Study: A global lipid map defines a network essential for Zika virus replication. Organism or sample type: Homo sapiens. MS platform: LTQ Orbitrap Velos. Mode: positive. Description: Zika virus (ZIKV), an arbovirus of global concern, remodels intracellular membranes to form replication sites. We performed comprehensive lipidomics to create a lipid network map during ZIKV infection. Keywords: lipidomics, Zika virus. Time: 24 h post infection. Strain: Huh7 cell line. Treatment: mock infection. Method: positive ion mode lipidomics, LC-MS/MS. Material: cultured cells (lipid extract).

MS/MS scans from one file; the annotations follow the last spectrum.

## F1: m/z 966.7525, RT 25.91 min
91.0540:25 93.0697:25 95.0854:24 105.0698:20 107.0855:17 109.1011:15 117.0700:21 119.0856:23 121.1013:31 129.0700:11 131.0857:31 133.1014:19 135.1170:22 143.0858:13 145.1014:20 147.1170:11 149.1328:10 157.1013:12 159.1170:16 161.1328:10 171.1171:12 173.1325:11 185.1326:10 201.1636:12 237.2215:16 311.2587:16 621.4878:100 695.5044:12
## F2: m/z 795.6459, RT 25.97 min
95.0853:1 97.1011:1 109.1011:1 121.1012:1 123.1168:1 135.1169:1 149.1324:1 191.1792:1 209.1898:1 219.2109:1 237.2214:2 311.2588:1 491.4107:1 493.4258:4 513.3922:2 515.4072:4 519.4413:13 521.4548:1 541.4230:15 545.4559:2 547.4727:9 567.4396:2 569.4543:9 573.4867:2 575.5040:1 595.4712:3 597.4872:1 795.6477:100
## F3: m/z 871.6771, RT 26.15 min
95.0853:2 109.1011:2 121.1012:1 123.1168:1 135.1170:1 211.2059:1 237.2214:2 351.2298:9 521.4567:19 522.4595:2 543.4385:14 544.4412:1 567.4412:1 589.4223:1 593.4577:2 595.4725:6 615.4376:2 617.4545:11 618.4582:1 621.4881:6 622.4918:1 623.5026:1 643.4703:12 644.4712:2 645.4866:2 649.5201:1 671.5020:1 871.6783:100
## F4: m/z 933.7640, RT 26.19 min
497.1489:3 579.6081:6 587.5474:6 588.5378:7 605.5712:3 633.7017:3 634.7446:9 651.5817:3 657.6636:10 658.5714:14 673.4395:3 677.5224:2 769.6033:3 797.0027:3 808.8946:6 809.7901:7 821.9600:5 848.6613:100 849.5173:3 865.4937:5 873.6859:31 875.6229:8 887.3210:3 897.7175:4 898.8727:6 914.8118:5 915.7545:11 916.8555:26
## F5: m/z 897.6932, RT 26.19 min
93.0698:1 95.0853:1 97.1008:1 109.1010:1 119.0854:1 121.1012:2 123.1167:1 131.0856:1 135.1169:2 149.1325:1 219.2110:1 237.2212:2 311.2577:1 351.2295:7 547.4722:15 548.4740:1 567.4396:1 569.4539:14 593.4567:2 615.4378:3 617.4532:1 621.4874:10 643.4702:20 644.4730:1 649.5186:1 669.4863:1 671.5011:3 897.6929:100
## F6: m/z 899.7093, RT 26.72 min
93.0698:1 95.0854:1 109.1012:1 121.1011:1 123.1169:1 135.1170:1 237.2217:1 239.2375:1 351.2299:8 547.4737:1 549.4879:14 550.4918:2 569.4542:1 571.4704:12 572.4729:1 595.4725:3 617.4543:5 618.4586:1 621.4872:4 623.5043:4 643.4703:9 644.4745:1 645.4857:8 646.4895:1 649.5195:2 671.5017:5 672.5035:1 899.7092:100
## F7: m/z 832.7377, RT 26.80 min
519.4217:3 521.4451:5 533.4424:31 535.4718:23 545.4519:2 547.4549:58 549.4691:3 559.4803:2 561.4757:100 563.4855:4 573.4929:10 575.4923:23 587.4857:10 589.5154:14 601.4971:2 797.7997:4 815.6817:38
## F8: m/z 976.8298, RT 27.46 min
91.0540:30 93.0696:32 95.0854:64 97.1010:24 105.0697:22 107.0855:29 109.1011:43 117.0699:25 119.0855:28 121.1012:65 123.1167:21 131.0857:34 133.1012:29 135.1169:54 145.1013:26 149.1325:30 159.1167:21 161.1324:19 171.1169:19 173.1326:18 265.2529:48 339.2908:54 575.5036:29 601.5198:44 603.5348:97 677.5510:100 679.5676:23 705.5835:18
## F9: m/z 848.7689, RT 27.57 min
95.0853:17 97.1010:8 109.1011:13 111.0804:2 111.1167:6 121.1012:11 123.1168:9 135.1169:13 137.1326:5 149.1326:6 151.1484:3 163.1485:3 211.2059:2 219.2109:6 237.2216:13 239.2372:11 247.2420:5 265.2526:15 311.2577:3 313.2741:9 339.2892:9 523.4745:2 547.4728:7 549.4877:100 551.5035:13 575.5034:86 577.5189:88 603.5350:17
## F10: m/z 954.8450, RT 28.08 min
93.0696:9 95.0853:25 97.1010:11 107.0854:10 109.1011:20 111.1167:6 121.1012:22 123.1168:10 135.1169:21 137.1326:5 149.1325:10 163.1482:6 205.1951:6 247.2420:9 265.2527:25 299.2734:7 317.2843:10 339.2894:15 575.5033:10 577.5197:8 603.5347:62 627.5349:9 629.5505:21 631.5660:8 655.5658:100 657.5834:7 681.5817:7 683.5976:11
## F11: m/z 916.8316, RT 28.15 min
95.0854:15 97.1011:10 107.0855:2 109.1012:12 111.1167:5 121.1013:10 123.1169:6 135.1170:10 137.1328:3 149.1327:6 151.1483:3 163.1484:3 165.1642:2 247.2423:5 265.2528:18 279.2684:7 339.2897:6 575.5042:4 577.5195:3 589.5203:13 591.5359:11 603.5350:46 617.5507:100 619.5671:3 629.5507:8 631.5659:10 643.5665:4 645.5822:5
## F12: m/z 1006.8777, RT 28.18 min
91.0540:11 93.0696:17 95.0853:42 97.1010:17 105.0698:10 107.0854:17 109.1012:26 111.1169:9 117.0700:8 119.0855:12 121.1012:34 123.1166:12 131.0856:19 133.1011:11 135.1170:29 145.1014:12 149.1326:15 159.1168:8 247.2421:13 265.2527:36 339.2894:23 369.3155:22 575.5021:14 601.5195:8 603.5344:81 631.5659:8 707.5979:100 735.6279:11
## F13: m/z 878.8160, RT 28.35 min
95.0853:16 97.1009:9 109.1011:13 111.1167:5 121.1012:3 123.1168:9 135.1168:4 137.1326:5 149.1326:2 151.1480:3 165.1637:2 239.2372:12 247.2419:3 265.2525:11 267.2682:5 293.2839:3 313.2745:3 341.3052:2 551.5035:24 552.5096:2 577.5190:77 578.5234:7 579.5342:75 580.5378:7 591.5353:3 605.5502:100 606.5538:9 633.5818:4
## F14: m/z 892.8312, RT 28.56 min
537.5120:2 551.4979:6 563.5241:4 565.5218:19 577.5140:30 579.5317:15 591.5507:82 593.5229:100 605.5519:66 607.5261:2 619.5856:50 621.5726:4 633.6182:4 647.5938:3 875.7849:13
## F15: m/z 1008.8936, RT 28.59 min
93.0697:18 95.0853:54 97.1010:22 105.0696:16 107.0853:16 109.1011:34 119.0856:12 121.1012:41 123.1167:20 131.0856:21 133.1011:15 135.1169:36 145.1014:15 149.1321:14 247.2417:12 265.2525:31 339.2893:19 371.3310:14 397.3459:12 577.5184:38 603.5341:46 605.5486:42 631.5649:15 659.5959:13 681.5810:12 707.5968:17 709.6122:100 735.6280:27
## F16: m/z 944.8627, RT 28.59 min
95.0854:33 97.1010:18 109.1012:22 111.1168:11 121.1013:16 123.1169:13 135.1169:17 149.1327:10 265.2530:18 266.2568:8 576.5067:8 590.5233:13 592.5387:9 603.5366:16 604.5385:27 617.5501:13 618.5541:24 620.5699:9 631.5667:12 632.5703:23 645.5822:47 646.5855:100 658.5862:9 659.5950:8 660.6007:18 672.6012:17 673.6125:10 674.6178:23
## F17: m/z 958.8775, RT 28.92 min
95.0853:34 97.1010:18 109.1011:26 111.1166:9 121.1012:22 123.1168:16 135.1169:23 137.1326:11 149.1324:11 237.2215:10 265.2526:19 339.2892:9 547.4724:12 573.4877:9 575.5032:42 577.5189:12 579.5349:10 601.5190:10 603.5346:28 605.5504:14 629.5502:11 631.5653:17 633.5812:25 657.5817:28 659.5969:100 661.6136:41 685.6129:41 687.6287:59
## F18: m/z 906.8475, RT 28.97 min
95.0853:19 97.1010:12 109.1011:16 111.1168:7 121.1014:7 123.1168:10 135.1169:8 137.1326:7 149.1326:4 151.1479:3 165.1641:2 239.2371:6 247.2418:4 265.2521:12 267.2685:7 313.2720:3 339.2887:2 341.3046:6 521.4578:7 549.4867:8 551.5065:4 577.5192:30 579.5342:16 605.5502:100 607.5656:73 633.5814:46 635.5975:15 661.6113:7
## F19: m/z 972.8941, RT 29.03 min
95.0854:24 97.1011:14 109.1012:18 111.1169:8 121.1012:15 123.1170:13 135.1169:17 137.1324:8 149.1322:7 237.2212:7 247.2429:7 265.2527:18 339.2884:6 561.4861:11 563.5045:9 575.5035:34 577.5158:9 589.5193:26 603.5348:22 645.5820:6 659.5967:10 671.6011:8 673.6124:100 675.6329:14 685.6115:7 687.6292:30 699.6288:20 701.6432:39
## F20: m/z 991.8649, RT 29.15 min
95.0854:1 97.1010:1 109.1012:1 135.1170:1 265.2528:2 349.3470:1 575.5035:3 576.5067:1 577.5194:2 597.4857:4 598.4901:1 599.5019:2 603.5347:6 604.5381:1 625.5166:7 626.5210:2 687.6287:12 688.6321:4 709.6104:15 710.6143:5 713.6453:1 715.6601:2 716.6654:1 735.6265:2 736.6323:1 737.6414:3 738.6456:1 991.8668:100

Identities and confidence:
F1 (966.7525): Lipid: TG 60:13 (C63H96O6, [M+NH4]+). Only the total of carbons and double bonds is known.
Peak assignments: 91.0540 = C7H7+; 93.0697 = C7H9+; 95.0854 = C7H11+; 105.0698 = C8H9+; 107.0855 = C8H11+; 109.1011 = C8H13+; 117.0700 = C9H9+; 119.0856 = C9H11+; 121.1013 = C9H13+; 129.0700 = C10H9+; 131.0857 = C10H11+; 133.1014 = C10H13+; 135.1170 = C10H15+; 143.0858 = C11H11+; 145.1014 = C11H13+; 147.1170 = C11H15+; 149.1328 = C11H17+; 157.1013 = C12H13+; 159.1170 = C12H15+; 161.1328 = C12H17+; 171.1171 = C13H15+; 173.1325 = C13H17+; 185.1326 = C14H17+; 201.1636 = C15H21+; 237.2215 = C16H29O+; 311.2587 = C19H35O3+; 621.4878 = C41H65O4+; 695.5044 = C47H67O4+
F2 (795.6459): Likely formula C49H88O6 ([M+Na]+, ion C49H88NaO6+). Class: Glycerolipids. Estimated probability 0.92.
Peak assignments: 95.0853 = C7H11+; 97.1011 = C7H13+; 109.1011 = C8H13+; 121.1012 = C9H13+; 123.1168 = C9H15+; 135.1169 = C10H15+; 209.1898 = C14H25O+; 219.2109 = C16H27+; 237.2214 = C16H29O+; 311.2588 = C19H35O3+; 491.4107 = C31H55O4+; 493.4258 = C31H57O4+; 519.4413 = C33H59O4+; 547.4727 = C35H63O4+; 567.4396 = C35H60NaO4+; 575.5040 = C37H67O4+; 595.4712 = C37H64NaO4+; 795.6477 = precursor
F3 (871.6771): Best ion formula, uncertain: C55H92NaO6+.
Peak assignments: 95.0853 = C7H11+; 109.1011 = C8H13+; 121.1012 = C9H13+; 123.1168 = C9H15+; 135.1170 = C10H15+; 211.2059 = C14H27O+; 237.2214 = C16H29O+; 351.2298 = C22H32NaO2+; 521.4567 = C33H61O4+; 567.4412 = C37H59O4+; 589.4223 = C37H58NaO4+; 593.4577 = C39H61O4+; 595.4725 = C39H63O4+; 615.4376 = C39H60NaO4+; 643.4703 = C41H64NaO4+; 649.5201 = C43H69O4+; 671.5020 = C43H68NaO4+; 871.6783 = precursor
F4 (933.7640): Ion formula C59H101N2O6+; adduct and structure open. Another ion of the same compound would help confirm this. Estimated probability 0.97.
Peak assignments: 579.6081 = C39H79O2+; 657.6636 = C44H85N2O+; 658.5714 = C46H74O2+•; 848.6613 = C53H88N2O6+•; 873.6859 = C56H91NO6+•; 915.7545 = C59H99N2O5+ (loss of H2O)
F5 (897.6932): Likely formula C57H94O6 ([M+Na]+, ion C57H94NaO6+). Estimated probability 0.94.
Peak assignments: 95.0853 = C7H11+; 97.1008 = C7H13+; 109.1010 = C8H13+; 121.1012 = C9H13+; 135.1169 = C10H15+; 219.2110 = C16H27+; 237.2212 = C16H29O+; 351.2295 = C22H32NaO2+; 615.4378 = C39H60NaO4+; 897.6929 = precursor
F6 (899.7093): Best ion formula, uncertain: C57H96NaO6+.
Peak assignments: 93.0698 = C7H9+; 95.0854 = C7H11+; 109.1012 = C8H13+; 121.1011 = C9H13+; 123.1169 = C9H15+; 135.1170 = C10H15+; 237.2217 = C16H29O+; 239.2375 = C16H31O+; 351.2299 = C22H32NaO2+; 547.4737 = C35H63O4+; 623.5043 = C41H67O4+; 643.4703 = C41H64NaO4+; 671.5017 = C43H68NaO4+; 899.7092 = precursor
F7 (832.7377): Ion formula C52H98NO6+; adduct and structure open. Class: Glycerolipids. Estimated probability 1.00.
Peak assignments: 533.4424 = C33H59NO4+•; 535.4718 = C34H63O4+; 561.4757 = C35H63NO4+•; 575.4923 = C36H65NO4+•
F8 (976.8298): triacylglycerol; TG 60:8; C63H106O6; [M+NH4]+.
Peak assignments: 91.0540 = C7H7+; 93.0696 = C7H9+; 95.0854 = C7H11+; 97.1010 = C7H13+; 105.0697 = C8H9+; 107.0855 = C8H11+; 109.1011 = C8H13+; 117.0699 = C9H9+; 119.0855 = C9H11+; 121.1012 = C9H13+; 123.1167 = C9H15+; 131.0857 = C10H11+; 133.1012 = C10H13+; 135.1169 = C10H15+; 145.1013 = C11H13+; 149.1325 = C11H17+; 159.1167 = C12H15+; 161.1324 = C12H17+; 171.1169 = C13H15+; 173.1326 = C13H17+; 265.2529 = C18H33O+; 339.2908 = C21H39O3+; 575.5036 = C37H67O4+; 601.5198 = C39H69O4+; 603.5348 = C39H71O4+; 677.5510 = C45H73O4+; 679.5676 = C45H75O4+; 705.5835 = C47H77O4+
F9 (848.7689): Lipid: TG 50:2 (C53H98O6, [M+NH4]+).
Peak assignments: 95.0853 = C7H11+; 97.1010 = C7H13+; 109.1011 = C8H13+; 111.1167 = C8H15+; 121.1012 = C9H13+; 123.1168 = C9H15+; 135.1169 = C10H15+; 137.1326 = C10H17+; 149.1326 = C11H17+; 219.2109 = C16H27+; 237.2216 = C16H29O+; 239.2372 = C16H31O+; 247.2420 = C18H31+; 265.2526 = C18H33O+; 313.2741 = C19H37O3+; 339.2892 = C21H39O3+; 547.4728 = C35H63O4+; 549.4877 = C35H65O4+; 551.5035 = C35H67O4+; 575.5034 = C37H67O4+; 577.5189 = C37H69O4+; 603.5350 = C39H71O4+
F10 (954.8450): Level 3: TG 58:5 | C61H108O6 | [M+NH4]+.
Peak assignments: 93.0696 = C7H9+; 95.0853 = C7H11+; 97.1010 = C7H13+; 107.0854 = C8H11+; 109.1011 = C8H13+; 111.1167 = C8H15+; 121.1012 = C9H13+; 123.1168 = C9H15+; 135.1169 = C10H15+; 137.1326 = C10H17+; 149.1325 = C11H17+; 163.1482 = C12H19+; 205.1951 = C15H25+; 247.2420 = C18H31+; 265.2527 = C18H33O+; 299.2734 = C22H35+; 317.2843 = C22H37O+; 339.2894 = C21H39O3+; 575.5033 = C37H67O4+; 577.5197 = C37H69O4+; 603.5347 = C39H71O4+; 627.5349 = C41H71O4+; 629.5505 = C41H73O4+; 631.5660 = C41H75O4+; 655.5658 = C43H75O4+; 657.5834 = C43H77O4+; 681.5817 = C45H77O4+; 683.5976 = C45H79O4+
F11 (916.8316): Lipid: TG 55:3 (C58H106O6, [M+NH4]+).
Peak assignments: 95.0854 = C7H11+; 97.1011 = C7H13+; 109.1012 = C8H13+; 111.1167 = C8H15+; 121.1013 = C9H13+; 123.1169 = C9H15+; 135.1170 = C10H15+; 149.1327 = C11H17+; 247.2423 = C18H31+; 265.2528 = C18H33O+; 279.2684 = C19H35O+; 339.2897 = C21H39O3+; 589.5203 = C38H69O4+; 591.5359 = C38H71O4+; 603.5350 = C39H71O4+; 617.5507 = C40H73O4+; 629.5507 = C41H73O4+; 631.5659 = C41H75O4+; 645.5822 = C42H77O4+
F12 (1006.8777): Lipid: TG 62:7 (C65H112O6, [M+NH4]+).
Peak assignments: 91.0540 = C7H7+; 93.0696 = C7H9+; 95.0853 = C7H11+; 97.1010 = C7H13+; 105.0698 = C8H9+; 107.0854 = C8H11+; 109.1012 = C8H13+; 111.1169 = C8H15+; 117.0700 = C9H9+; 119.0855 = C9H11+; 121.1012 = C9H13+; 123.1166 = C9H15+; 131.0856 = C10H11+; 133.1011 = C10H13+; 135.1170 = C10H15+; 145.1014 = C11H13+; 149.1326 = C11H17+; 159.1168 = C12H15+; 247.2421 = C18H31+; 265.2527 = C18H33O+; 339.2894 = C21H39O3+; 369.3155 = C26H41O+; 575.5021 = C37H67O4+; 601.5195 = C39H69O4+; 603.5344 = C39H71O4+; 631.5659 = C41H75O4+; 707.5979 = C47H79O4+; 735.6279 = C49H83O4+
F13 (878.8160): triacylglycerol; TG 52:1; C55H104O6; [M+NH4]+. Only the total of carbons and double bonds is known.
Peak assignments: 95.0853 = C7H11+; 97.1009 = C7H13+; 109.1011 = C8H13+; 111.1167 = C8H15+; 123.1168 = C9H15+; 135.1168 = C10H15+; 137.1326 = C10H17+; 239.2372 = C16H31O+; 265.2525 = C18H33O+; 267.2682 = C18H35O+; 551.5035 = C35H67O4+; 577.5190 = C37H69O4+; 579.5342 = C37H71O4+; 605.5502 = C39H73O4+
F14 (892.8312): Level 3: TG 53:1 | C56H106O6 | [M+NH4]+. Sum composition; the individual chains are not resolved.
Peak assignments: 605.5519 = C39H73O4+; 633.6182 = C42H81O3+
F15 (1008.8936): triacylglycerol; TG 62:6; C65H114O6; [M+NH4]+.
Peak assignments: 93.0697 = C7H9+; 95.0853 = C7H11+; 97.1010 = C7H13+; 105.0696 = C8H9+; 107.0853 = C8H11+; 109.1011 = C8H13+; 119.0856 = C9H11+; 121.1012 = C9H13+; 123.1167 = C9H15+; 131.0856 = C10H11+; 133.1011 = C10H13+; 135.1169 = C10H15+; 145.1014 = C11H13+; 149.1321 = C11H17+; 247.2417 = C18H31+; 265.2525 = C18H33O+; 339.2893 = C21H39O3+; 371.3310 = C26H43O+; 397.3459 = C28H45O+; 577.5184 = C37H69O4+; 603.5341 = C39H71O4+; 605.5486 = C39H73O4+; 631.5649 = C41H75O4+; 659.5959 = C43H79O4+; 681.5810 = C45H77O4+; 707.5968 = C47H79O4+; 709.6122 = C47H81O4+; 735.6280 = C49H83O4+
F16 (944.8627): triacylglycerol; TG 57:3; C60H110O6; [M+NH4]+.
Peak assignments: 95.0854 = C7H11+; 97.1010 = C7H13+; 109.1012 = C8H13+; 111.1168 = C8H15+; 121.1013 = C9H13+; 123.1169 = C9H15+; 135.1169 = C10H15+; 149.1327 = C11H17+; 265.2530 = C18H33O+; 603.5366 = C39H71O4+; 617.5501 = C40H73O4+; 631.5667 = C41H75O4+; 645.5822 = C42H77O4+; 659.5950 = C43H79O4+; 673.6125 = C44H81O4+; 674.6178 = C44H82O4+•
F17 (958.8775): Level 3: TG 58:3 | C61H112O6 | [M+NH4]+. Sum composition; the individual chains are not resolved.
Peak assignments: 95.0853 = C7H11+; 97.1010 = C7H13+; 109.1011 = C8H13+; 111.1166 = C8H15+; 121.1012 = C9H13+; 123.1168 = C9H15+; 135.1169 = C10H15+; 137.1326 = C10H17+; 149.1324 = C11H17+; 237.2215 = C16H29O+; 265.2526 = C18H33O+; 339.2892 = C21H39O3+; 547.4724 = C35H63O4+; 573.4877 = C37H65O4+; 575.5032 = C37H67O4+; 577.5189 = C37H69O4+; 579.5349 = C37H71O4+; 601.5190 = C39H69O4+; 603.5346 = C39H71O4+; 605.5504 = C39H73O4+; 629.5502 = C41H73O4+; 631.5653 = C41H75O4+; 633.5812 = C41H77O4+; 657.5817 = C43H77O4+; 659.5969 = C43H79O4+; 661.6136 = C43H81O4+; 685.6129 = C45H81O4+; 687.6287 = C45H83O4+
F18 (906.8475): Lipid: TG 54:1 (C57H108O6, [M+NH4]+).
Peak assignments: 95.0853 = C7H11+; 97.1010 = C7H13+; 109.1011 = C8H13+; 111.1168 = C8H15+; 121.1014 = C9H13+; 123.1168 = C9H15+; 135.1169 = C10H15+; 137.1326 = C10H17+; 239.2371 = C16H31O+; 265.2521 = C18H33O+; 267.2685 = C18H35O+; 341.3046 = C21H41O3+; 521.4578 = C33H61O4+; 549.4867 = C35H65O4+; 577.5192 = C37H69O4+; 579.5342 = C37H71O4+; 605.5502 = C39H73O4+; 607.5656 = C39H75O4+; 633.5814 = C41H77O4+; 635.5975 = C41H79O4+; 661.6113 = C43H81O4+
F19 (972.8941): Level 3: TG 59:3 | C62H114O6 | [M+NH4]+.
Peak assignments: 95.0854 = C7H11+; 97.1011 = C7H13+; 109.1012 = C8H13+; 111.1169 = C8H15+; 121.1012 = C9H13+; 123.1170 = C9H15+; 135.1169 = C10H15+; 137.1324 = C10H17+; 149.1322 = C11H17+; 237.2212 = C16H29O+; 247.2429 = C18H31+; 265.2527 = C18H33O+; 339.2884 = C21H39O3+; 561.4861 = C36H65O4+; 563.5045 = C36H67O4+; 575.5035 = C37H67O4+; 589.5193 = C38H69O4+; 603.5348 = C39H71O4+; 645.5820 = C42H77O4+; 659.5967 = C43H79O4+; 673.6124 = C44H81O4+; 685.6115 = C45H81O4+; 687.6292 = C45H83O4+; 699.6288 = C46H83O4+; 701.6432 = C46H85O4+
F20 (991.8649): Best ion formula, uncertain: C63H116NaO6+.
Peak assignments: 95.0854 = C7H11+; 97.1010 = C7H13+; 109.1012 = C8H13+; 135.1170 = C10H15+; 265.2528 = C18H33O+; 349.3470 = C24H45O+; 577.5194 = C37H69O4+; 713.6453 = C47H85O4+; 735.6265 = C47H84NaO4+; 991.8668 = precursor
